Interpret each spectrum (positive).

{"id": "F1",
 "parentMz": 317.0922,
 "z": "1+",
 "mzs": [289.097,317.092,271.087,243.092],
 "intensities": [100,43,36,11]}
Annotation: C19H13N2O3+; most likely C19H12N2O3 as [M+H]+. No structure assigned. Eluted at 4.5 min.
Candidates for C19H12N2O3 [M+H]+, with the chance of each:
0.44 1-benzoyl-9H-pyrido[3,4-b]indole-3-carboxylic acid, O=C(O)c1cc2c([nH]c3ccccc32)c(C(=O)c2ccccc2)n1
0.07 O=Cc1c2[nH]c3ccc(O)cc3c2cc2[nH]c3ccc(O)cc3c12
0.07 O=Cc1c2[nH]c3ccc(O)cc3c2cc2[nH]c3c(O)cccc3c12
0.05 O=Cc1c2[nH]c3c(O)cccc3c2cc2[nH]c3ccc(O)cc3c12
0.37 other
Peak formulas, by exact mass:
317.092: C19H13N2O3+ precursor
289.097: C18H13N2O2+ (CO lost)
271.087: C18H11N2O+ (CH2O2 lost)
243.092: C17H11N2+ (C2H2O3 lost)

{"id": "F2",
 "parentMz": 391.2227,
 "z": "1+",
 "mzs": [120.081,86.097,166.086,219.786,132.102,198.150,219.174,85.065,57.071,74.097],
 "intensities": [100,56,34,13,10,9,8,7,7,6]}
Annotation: C21H31N2O5+; most likely C21H30N2O5 as [M+H]+. No structure assigned. Class: Carboxylic acids and derivatives. Eluted at 4.5 min.
Candidates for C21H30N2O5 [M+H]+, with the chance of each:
0.09 CC(C)CC(=O)C(=O)NC(CC(C)C)C(=O)NC(Cc1ccccc1)C(=O)O (in silico)
0.03 CCC(C)C(=O)C(=O)NC(CC(C)C)C(=O)NC(Cc1ccccc1)C(=O)O (in silico)
0.88 other
Peak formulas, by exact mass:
219.174: C15H23O+ (C6H8N2O4 lost)
198.150: C11H20NO2+ (C10H11NO3 lost)
166.086: C9H12NO2+
132.102: C6H14NO2+
120.081: C8H10N+
86.097: C5H12N+
85.065: C5H9O+
74.097: C4H12N+
57.071: C4H9+

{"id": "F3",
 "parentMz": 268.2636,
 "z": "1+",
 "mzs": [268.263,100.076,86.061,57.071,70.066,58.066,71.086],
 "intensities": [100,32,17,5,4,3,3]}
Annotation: Ion formula C17H34NO+; adduct and structure open. Eluted at 4.6 min.
Peak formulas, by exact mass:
268.263: C17H34NO+ precursor
100.076: C5H10NO+ (C12H24 lost)
86.061: C4H8NO+ (C13H26 lost)
71.086: C5H11+ (C12H23NO lost)
70.066: C4H8N+ (C13H26O lost)
58.066: C3H8N+
57.071: C4H9+

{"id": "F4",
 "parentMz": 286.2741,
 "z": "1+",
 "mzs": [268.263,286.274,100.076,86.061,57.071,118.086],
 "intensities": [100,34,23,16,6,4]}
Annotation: C17H36NO2+; most likely C17H35NO2 as [M+H]+. No structure assigned. Eluted at 4.6 min.
Peak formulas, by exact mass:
286.274: C17H36NO2+ precursor
268.263: C17H34NO+ (H2O lost)
118.086: C5H12NO2+ (C12H24 lost)
100.076: C5H10NO+ (C12H26O lost)
86.061: C4H8NO+
57.071: C4H9+

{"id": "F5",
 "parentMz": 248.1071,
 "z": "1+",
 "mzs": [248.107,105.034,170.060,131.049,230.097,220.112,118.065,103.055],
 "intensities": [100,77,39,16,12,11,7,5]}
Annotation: C17H14NO+; most likely C17H13NO as [M+H]+. No structure assigned. Class: Linear 1,3-diarylpropanoids. Eluted at 4.6 min.
Candidates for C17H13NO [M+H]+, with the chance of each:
0.16 3-(1H-indol-2-yl)-1-phenylprop-2-en-1-one, O=C(C=Cc1cc2ccccc2[nH]1)c1ccccc1
0.08 3-(1H-indol-3-yl)-1-phenylprop-2-en-1-one, O=C(C=Cc1c[nH]c2ccccc12)c1ccccc1
0.08 3-(1H-indol-5-yl)-1-phenylprop-2-en-1-one, O=C(C=Cc1ccc2[nH]ccc2c1)c1ccccc1
0.06 1H-1-benzazepin-2-yl(phenyl)methanone, O=C(C1=CC=Cc2ccccc2N1)c1ccccc1
0.62 other
Peak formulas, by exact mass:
248.107: C17H14NO+ precursor
230.097: C17H12N+ (H2O lost)
220.112: C16H14N+ (CO lost)
170.060: C11H8NO+ (C6H6 lost)
131.049: C9H7O+ (C8H7N lost)
118.065: C8H8N+ (C9H6O lost)
105.034: C7H5O+ (C10H9N lost)
103.055: C8H7+ (C9H7NO lost)

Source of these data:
Source: Bacillus subtilis
Treatment: sulfadimethoxine
Title: ChemProp2-Xenobiotic Metabolism
